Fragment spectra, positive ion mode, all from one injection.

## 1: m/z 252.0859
m=89.037 i=9 C7H5+
m=105.035 i=3
m=106.043 i=3
m=117.032 i=47 C8H5O+
m=118.035 i=5
m=134.035 i=7
m=135.044 i=2
m=145.027 i=100 C9H5O2+
m=146.031 i=8
m=146.061 i=3
m=149.059 i=36 C9H9O2+
m=150.062 i=4
m=177.054 i=50 C10H9O3+
m=178.056 i=5
ID: Composition C12H14NO5+; not identified further. Retention time: 159 s.

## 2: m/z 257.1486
m=79.054 i=2
m=83.060 i=6 C4H7N2+
m=83.084 i=11 C6H11+
m=84.043 i=39 C4H6NO+
m=85.028 i=11 C4H5O2+
m=85.046 i=3
m=93.068 i=3
m=95.085 i=2
m=101.071 i=3
m=105.045 i=3
m=111.078 i=3
m=117.068 i=2
m=119.083 i=2
m=121.063 i=2
m=123.045 i=2
m=123.081 i=3
m=128.105 i=4
m=129.065 i=6 C5H9N2O2+
m=130.049 i=100 C5H8NO3+
m=131.053 i=4
m=133.071 i=2
m=135.080 i=4
m=137.095 i=2
m=147.075 i=14 C5H11N2O3+
m=161.098 i=3
m=163.074 i=2
m=177.089 i=3
m=191.066 i=2
m=212.127 i=2
ID: Likely formula C12H20N2O4 ([M+H]+, ion C12H21N2O4+). Likely class: Carboxylic acids and derivatives. Retention time: 162 s.
Structure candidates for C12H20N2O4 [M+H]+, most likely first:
  N(2)-[(2E)-3-methylhex-2-enoyl]-glutamine, CCCC(C)=CC(=O)NC(CCC(N)=O)C(=O)O 0.15
  5-amino-2-(hept-2-enoylamino)-5-oxopentanoic acid, CCCCC=CC(=O)NC(CCC(N)=O)C(=O)O (in silico) 0.14
  not listed 0.71

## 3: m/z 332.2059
m=83.085 i=7 C6H11+
m=85.028 i=100 C4H5O2+
m=86.032 i=4
m=95.085 i=10 C7H11+
m=97.096 i=6
m=101.021 i=5
m=105.069 i=7 C8H9+
m=107.048 i=8 C7H7O+
m=119.086 i=5
m=123.080 i=24 C8H11O+
m=125.026 i=4
m=125.095 i=14 C8H13O+
m=126.097 i=4
m=129.086 i=5
m=130.064 i=12 C9H8N+
m=133.064 i=7 C9H9O+
m=141.016 i=5
m=141.089 i=6 C8H13O2+
m=144.101 i=14 C7H14NO2+
m=147.079 i=5 C10H11O+
m=151.075 i=32 C9H11O2+
m=153.091 i=11
m=155.069 i=11 C8H11O3+
m=157.085 i=20 C8H13O3+
m=165.089 i=4 C10H13O2+
m=171.101 i=19 C9H15O3+
m=189.111 i=16 C9H17O4+
m=209.047 i=10
m=225.114 i=6
m=227.126 i=10 C12H19O4+
m=249.067 i=5
m=255.115 i=7
m=273.131 i=6 C13H21O6+
m=286.141 i=5
m=330.191 i=6
m=332.207 i=25 C16H30NO6+ (precursor)
ID: acylcarnitine; CAR 9:1;O2; C16H29NO6; [M+H]+. Only the carbons, unsaturation and extra oxygens of the chain are known. Retention time: 169 s.

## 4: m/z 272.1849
m=83.085 i=13 C6H11+
m=85.028 i=100 C4H5O2+
m=86.031 i=7
m=86.095 i=7 C5H12N+
m=91.054 i=6 C7H7+
m=93.070 i=8 C7H9+
m=95.084 i=5 C7H11+
m=105.070 i=7 C8H9+
m=107.086 i=7
m=108.047 i=6
m=109.063 i=5 C7H9O+
m=111.076 i=5
m=112.111 i=13 C7H14N+
m=121.064 i=5 C8H9O+
m=129.070 i=8
m=133.064 i=7 C9H9O+
m=143.083 i=6 C11H11+
m=145.100 i=10 C11H13+
m=147.041 i=9
m=147.116 i=6 C11H15+
m=148.075 i=5
m=151.074 i=7
m=159.080 i=5 C11H11O+
m=161.088 i=6
m=175.110 i=8 C12H15O+
m=177.132 i=5
m=179.066 i=6
m=198.077 i=5
m=211.143 i=7
m=213.113 i=34
m=244.061 i=5
m=257.106 i=6
m=259.088 i=5
m=270.087 i=5
m=270.114 i=8
m=272.183 i=25 C14H26NO4+ (precursor)
ID: Composition C14H26NO4+; not identified further. Likely class: Fatty Acyls. Retention time: 170 s.

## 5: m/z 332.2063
m=85.028 i=100 C4H5O2+
m=95.084 i=8 C7H11+
m=97.027 i=6 C5H5O2+
m=97.101 i=10 C7H13+
m=105.069 i=13 C8H9+
m=107.085 i=11 C8H11+
m=111.081 i=8
m=117.068 i=7 C9H9+
m=123.080 i=22 C8H11O+
m=125.093 i=27
m=130.065 i=6
m=133.067 i=11
m=135.114 i=7
m=141.018 i=9
m=144.100 i=23 C7H14NO2+
m=149.057 i=12
m=151.075 i=13
m=153.089 i=15
m=155.068 i=14 C8H11O3+
m=157.086 i=13
m=158.093 i=6
m=162.092 i=9
m=171.100 i=32 C9H15O3+
m=172.107 i=7
m=177.092 i=7
m=187.076 i=6
m=189.110 i=22 C9H17O4+
m=190.120 i=7
m=209.043 i=8
m=225.111 i=16
m=227.125 i=19 C12H19O4+
m=255.121 i=12 C13H19O5+
m=273.131 i=13 C13H21O6+
m=330.192 i=11
m=330.231 i=9
m=332.207 i=53 C16H30NO6+ (precursor)
ID: CAR 9:1;O2, C16H29NO6, [M+H]+; acylcarnitine by its class-specific fragments. Retention time: 171 s.

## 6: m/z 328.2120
m=79.054 i=10 C6H7+
m=81.069 i=10 C6H9+
m=85.028 i=100 C4H5O2+
m=86.033 i=7
m=93.070 i=22
m=95.085 i=13 C7H11+
m=97.065 i=7 C6H9O+
m=105.069 i=9 C8H9+
m=107.084 i=27 C8H11+
m=108.088 i=8
m=109.100 i=18 C8H13+
m=119.084 i=16 C9H11+
m=121.100 i=27 C9H13+
m=122.028 i=8
m=122.099 i=7
m=123.079 i=24 C8H11O+
m=124.045 i=8
m=131.084 i=11 C10H11+
m=133.099 i=10
m=135.079 i=8 C9H11O+
m=137.094 i=14 C9H13O+
m=144.102 i=25 C7H14NO2+
m=147.078 i=12
m=148.072 i=6
m=149.095 i=24 C10H13O+
m=151.072 i=28
m=153.091 i=9
m=155.070 i=19
m=165.090 i=18 C10H13O2+
m=167.070 i=8 C9H11O3+
m=167.104 i=10
m=225.114 i=11
m=254.111 i=8
m=326.132 i=8
m=326.193 i=9
m=328.213 i=38 C17H30NO5+ (precursor)
ID: Lipid: CAR 10:2;O (C17H29NO5, [M+H]+). Retention time: 173 s.

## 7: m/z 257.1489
m=83.060 i=5 C4H7N2+
m=83.084 i=6
m=84.044 i=42 C4H6NO+
m=101.070 i=4
m=102.053 i=3
m=111.079 i=7 C7H11O+
m=128.106 i=5 C7H14NO+
m=129.065 i=6 C5H9N2O2+
m=130.049 i=100 C5H8NO3+
m=131.052 i=5
m=147.075 i=13 C5H11N2O3+
ID: Likely formula C12H20N2O4 ([M+H]+, ion C12H21N2O4+). Likely class: Carboxylic acids and derivatives. Retention time: 173 s.
Structure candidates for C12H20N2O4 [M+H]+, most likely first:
  N(2)-[(2E)-3-methylhex-2-enoyl]-glutamine, CCCC(C)=CC(=O)NC(CCC(N)=O)C(=O)O 0.17
  5-amino-2-(hept-2-enoylamino)-5-oxopentanoic acid, CCCCC=CC(=O)NC(CCC(N)=O)C(=O)O (in silico) 0.06
  not listed 0.77

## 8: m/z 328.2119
m=79.054 i=10 C6H7+
m=81.069 i=13 C6H9+
m=84.044 i=8 C4H6NO+
m=85.027 i=100 C4H5O2+
m=93.070 i=14
m=95.085 i=12 C7H11+
m=105.068 i=13 C8H9+
m=107.084 i=34
m=109.100 i=14 C8H13+
m=121.100 i=23 C9H13+
m=123.043 i=11 C7H7O2+
m=123.080 i=16 C8H11O+
m=123.115 i=9 C9H15+
m=125.096 i=7
m=130.048 i=11 C5H8NO3+
m=133.099 i=9
m=137.096 i=22 C9H13O+
m=138.101 i=7
m=139.110 i=7 C9H15O+
m=144.101 i=35 C7H14NO2+
m=147.078 i=11
m=149.096 i=23 C10H13O+
m=151.075 i=23 C9H11O2+
m=152.071 i=7
m=153.091 i=18
m=155.070 i=23 C8H11O3+
m=161.094 i=8 C11H13O+
m=165.090 i=16 C10H13O2+
m=167.108 i=13
m=225.115 i=8
m=251.130 i=7
m=267.045 i=7
m=267.145 i=7
m=269.141 i=7
m=326.198 i=17
m=328.209 i=30 C17H30NO5+ (precursor)
ID: CAR 10:2;O, C17H29NO5, [M+H]+; acylcarnitine by its class-specific fragments. The places of the oxygens and of any double bond are not determined. Retention time: 174 s.

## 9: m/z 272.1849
m=83.085 i=9 C6H11+
m=85.028 i=100 C4H5O2+
m=86.031 i=4
m=98.093 i=3
m=105.070 i=2
m=129.087 i=5
m=131.050 i=3
m=131.083 i=2
m=135.045 i=3
m=144.101 i=9 C7H14NO2+
m=213.111 i=22
m=214.114 i=3
m=227.118 i=3
m=272.185 i=23 C14H26NO4+ (precursor)
ID: Level 3: CAR 7:1 | C14H25NO4 | [M+H]+. Retention time: 178 s.

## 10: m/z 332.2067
m=81.069 i=7 C6H9+
m=85.028 i=100 C4H5O2+
m=86.032 i=7
m=93.067 i=6
m=95.084 i=12 C7H11+
m=97.102 i=8
m=107.084 i=10 C8H11+
m=109.101 i=17
m=114.065 i=6
m=119.082 i=8
m=123.117 i=9
m=125.021 i=23 C6H5O3+
m=125.095 i=30 C8H13O+
m=130.062 i=6
m=133.100 i=13 C10H13+
m=135.079 i=17 C9H11O+
m=143.107 i=9
m=144.101 i=26 C7H14NO2+
m=147.081 i=7
m=149.057 i=7
m=149.095 i=7 C10H13O+
m=151.075 i=7 C9H11O2+
m=153.092 i=23
m=154.088 i=21
m=155.105 i=7 C9H15O2+
m=161.094 i=8 C11H13O+
m=171.101 i=37
m=173.100 i=6
m=189.111 i=17 C9H17O4+
m=192.062 i=7
m=209.043 i=23
m=227.126 i=26 C12H19O4+
m=253.142 i=9 C14H21O4+
m=273.133 i=10
m=330.228 i=22
m=332.205 i=38 C16H30NO6+ (precursor)
ID: Level 3: CAR 9:1;O2 | C16H29NO6 | [M+H]+. Retention time: 179 s.

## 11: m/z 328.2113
m=79.053 i=10 C6H7+
m=81.069 i=9 C6H9+
m=85.027 i=100 C4H5O2+
m=86.030 i=6
m=91.052 i=6
m=93.069 i=10 C7H9+
m=95.085 i=7 C7H11+
m=105.069 i=10 C8H9+
m=107.085 i=27 C8H11+
m=109.064 i=5 C7H9O+
m=109.099 i=9
m=117.070 i=6
m=121.100 i=20 C9H13+
m=122.026 i=6
m=123.115 i=7
m=125.094 i=10 C8H13O+
m=129.071 i=6
m=131.085 i=7 C10H11+
m=133.099 i=9
m=137.095 i=11 C9H13O+
m=139.110 i=9 C9H15O+
m=144.100 i=20 C7H14NO2+
m=148.038 i=6 C8H6NO2+
m=149.095 i=23 C10H13O+
m=151.074 i=5 C9H11O2+
m=151.109 i=6
m=153.091 i=9
m=154.087 i=9
m=155.104 i=6
m=165.089 i=13 C10H13O2+
m=167.105 i=11 C10H15O2+
m=191.071 i=5
m=251.128 i=5
m=253.143 i=5
m=326.196 i=11
m=328.209 i=36 C17H30NO5+ (precursor)
ID: Level 3: CAR 10:2;O | C17H29NO5 | [M+H]+. Retention time: 180 s.

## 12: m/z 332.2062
m=79.054 i=2
m=81.071 i=3
m=83.085 i=4
m=85.028 i=100 C4H5O2+
m=86.031 i=5
m=93.069 i=3
m=97.100 i=15 C7H13+
m=105.069 i=4
m=107.083 i=8
m=109.100 i=7 C8H13+
m=119.084 i=2
m=123.114 i=3
m=125.021 i=8 C6H5O3+
m=125.095 i=36 C8H13O+
m=126.098 i=2
m=129.073 i=2
m=131.084 i=4 C10H11+
m=133.101 i=5 C10H13+
m=135.078 i=3
m=143.084 i=2
m=143.105 i=6 C8H15O2+
m=144.101 i=21 C7H14NO2+
m=151.110 i=4 C10H15O+
m=153.091 i=6
m=155.107 i=3
m=171.100 i=46 C9H15O3+
m=172.102 i=5
m=189.110 i=27 C9H17O4+
m=190.115 i=3
m=209.043 i=6
m=227.127 i=13
m=253.144 i=3
m=255.122 i=10
m=273.132 i=11 C13H21O6+
m=330.227 i=8
m=332.206 i=45 C16H30NO6+ (precursor)
ID: Level 3: CAR 9:1;O2 | C16H29NO6 | [M+H]+. Retention time: 182 s.

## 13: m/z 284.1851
m=79.054 i=7 C6H7+
m=85.027 i=100 C4H5O2+
m=93.067 i=7
m=95.085 i=26 C7H11+
m=105.068 i=10
m=107.048 i=5 C7H7O+
m=117.069 i=5 C9H9+
m=119.084 i=7 C9H11+
m=121.065 i=7
m=123.080 i=6 C8H11O+
m=125.056 i=8
m=128.060 i=5
m=129.057 i=5
m=129.076 i=9
m=130.066 i=14
m=131.084 i=11 C10H11+
m=137.054 i=7
m=143.084 i=8 C11H11+
m=144.099 i=15
m=145.061 i=6
m=145.099 i=16 C11H13+
m=159.113 i=6
m=161.095 i=8
m=167.070 i=7
m=176.069 i=5
m=180.079 i=7
m=182.056 i=5
m=183.114 i=7
m=185.091 i=5
m=197.080 i=9
m=203.099 i=6
m=205.084 i=8
m=225.110 i=12 C12H17O4+
m=239.179 i=7
m=255.114 i=6
m=284.184 i=19 C15H26NO4+ (precursor)
ID: Composition C15H26NO4+; not identified further. Retention time: 183 s.

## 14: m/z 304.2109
m=83.084 i=5 C6H11+
m=85.027 i=100 C4H5O2+
m=86.031 i=3
m=93.070 i=3
m=97.100 i=5 C7H13+
m=103.039 i=6 C4H7O3+
m=105.069 i=3
m=107.086 i=3
m=117.071 i=4
m=119.087 i=4
m=121.063 i=4
m=125.021 i=3
m=125.095 i=8 C8H13O+
m=129.071 i=4
m=130.062 i=3
m=131.084 i=7 C10H11+
m=144.080 i=3
m=144.101 i=21 C7H14NO2+
m=145.063 i=6 C10H9O+
m=145.101 i=5
m=146.059 i=4
m=147.081 i=4
m=149.057 i=3
m=149.094 i=4
m=155.083 i=4
m=169.098 i=3
m=187.110 i=3
m=189.092 i=3
m=191.108 i=3
m=211.147 i=5
m=217.123 i=3
m=227.125 i=7 C12H19O4+
m=240.103 i=3
m=243.108 i=4
m=244.116 i=3
m=304.212 i=35 C15H30NO5+ (precursor)
ID: acylcarnitine; CAR 8:0;O; C15H29NO5; [M+H]+. The places of the oxygens and of any double bond are not determined. Retention time: 185 s.

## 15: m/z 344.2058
m=81.071 i=4
m=85.028 i=63 C4H5O2+
m=91.055 i=14
m=93.069 i=13 C7H9+
m=95.083 i=33
m=96.088 i=4
m=105.070 i=7 C8H9+
m=107.083 i=6
m=109.099 i=15
m=119.084 i=40 C9H11+
m=120.088 i=6
m=123.078 i=5 C8H11O+
m=123.117 i=9
m=125.070 i=20
m=135.078 i=7 C9H11O+
m=135.116 i=4 C10H15+
m=137.095 i=48 C9H13O+
m=138.097 i=5
m=141.019 i=5
m=144.101 i=10 C7H14NO2+
m=145.102 i=6
m=147.079 i=23 C10H11O+
m=147.115 i=6 C11H15+
m=151.075 i=15 C9H11O2+
m=153.089 i=6 C9H13O2+
m=157.049 i=7 C7H9O4+
m=165.090 i=40 C10H13O2+
m=167.117 i=100
m=168.120 i=12
m=183.100 i=6 C10H15O3+
m=197.083 i=4
m=239.127 i=49 C13H19O4+
m=240.128 i=6
m=267.122 i=8
m=285.133 i=6
m=344.207 i=53 C17H30NO6+ (precursor)
ID: CAR 10:2;O2, C17H29NO6, [M+H]+; acylcarnitine by its class-specific fragments. Retention time: 186 s.

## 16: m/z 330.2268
m=79.054 i=8 C6H7+
m=81.069 i=14 C6H9+
m=85.027 i=100 C4H5O2+
m=86.032 i=8
m=93.069 i=12 C7H9+
m=95.084 i=10 C7H11+
m=105.068 i=20 C8H9+
m=107.085 i=15 C8H11+
m=109.101 i=49 C8H13+
m=121.101 i=23 C9H13+
m=123.081 i=9
m=123.117 i=8 C9H15+
m=131.084 i=8 C10H11+
m=133.102 i=29
m=135.079 i=9 C9H11O+
m=137.062 i=8
m=139.110 i=21 C9H15O+
m=143.085 i=9 C11H11+
m=144.101 i=24 C7H14NO2+
m=145.100 i=11 C11H13+
m=147.076 i=10
m=149.061 i=7
m=149.095 i=21 C10H13O+
m=151.111 i=17 C10H15O+
m=153.090 i=15 C9H13O2+
m=155.107 i=16
m=157.048 i=9 C7H9O4+
m=157.099 i=8 C12H13+
m=161.097 i=8
m=167.107 i=19
m=221.114 i=9
m=253.144 i=10
m=282.169 i=9
m=328.177 i=9
m=328.212 i=34
m=330.229 i=55
ID: Fragments are those of a acylcarnitine. Mass fits CAR 10:1;O, C17H31NO5, as [M+H]+. Retention time: 187 s.

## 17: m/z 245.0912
m=115.053 i=24 C9H7+
m=116.057 i=3
m=121.100 i=2
m=130.064 i=8 C9H8N+
m=142.064 i=22 C10H8N+
m=143.069 i=3
m=145.100 i=2
m=163.112 i=2
m=170.059 i=100 C11H8NO+
m=171.061 i=11
ID: Likely formula C13H12N2O3 ([M+H]+, ion C13H13N2O3+). Likely class: Carboxylic acids and derivatives. Retention time: 189 s.
Structure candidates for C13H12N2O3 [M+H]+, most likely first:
  Indolyl-3-acryloylglycine, O=C(O)CNC(=O)C=Cc1c[nH]c2ccccc12 0.30
  2-[3-(1H-indol-2-yl)prop-2-enoylamino]acetic acid, O=C(O)CNC(=O)C=Cc1cc2ccccc2[nH]1 0.18
  not listed 0.52

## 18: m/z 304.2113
m=83.085 i=3
m=84.081 i=3
m=85.028 i=100 C4H5O2+
m=86.031 i=5
m=97.100 i=4 C7H13+
m=103.038 i=3
m=107.085 i=2
m=125.095 i=7 C8H13O+
m=129.076 i=2
m=144.100 i=16 C7H14NO2+
m=145.049 i=7 C6H9O4+
m=145.101 i=3
m=146.058 i=4 C9H8NO+
m=159.091 i=3
m=170.062 i=2
m=188.070 i=4
m=227.128 i=5
m=304.211 i=27 C15H30NO5+ (precursor)
ID: Level 3: CAR 8:0;O | C15H29NO5 | [M+H]+. Only the carbons, unsaturation and extra oxygens of the chain are known. Retention time: 190 s.

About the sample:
Organism: Homo sapiens
Mass spectrometer: maXis
Study design: Human urine from 10 individuals was aliquoted in biological triplicates and stored under five different conditions. The study compares how storage method affects the urine metabolome.
This injection: material: urine; treatment: storage in freezer for 3 months
Project: Urine Storage Study 5.16.22
MassIVE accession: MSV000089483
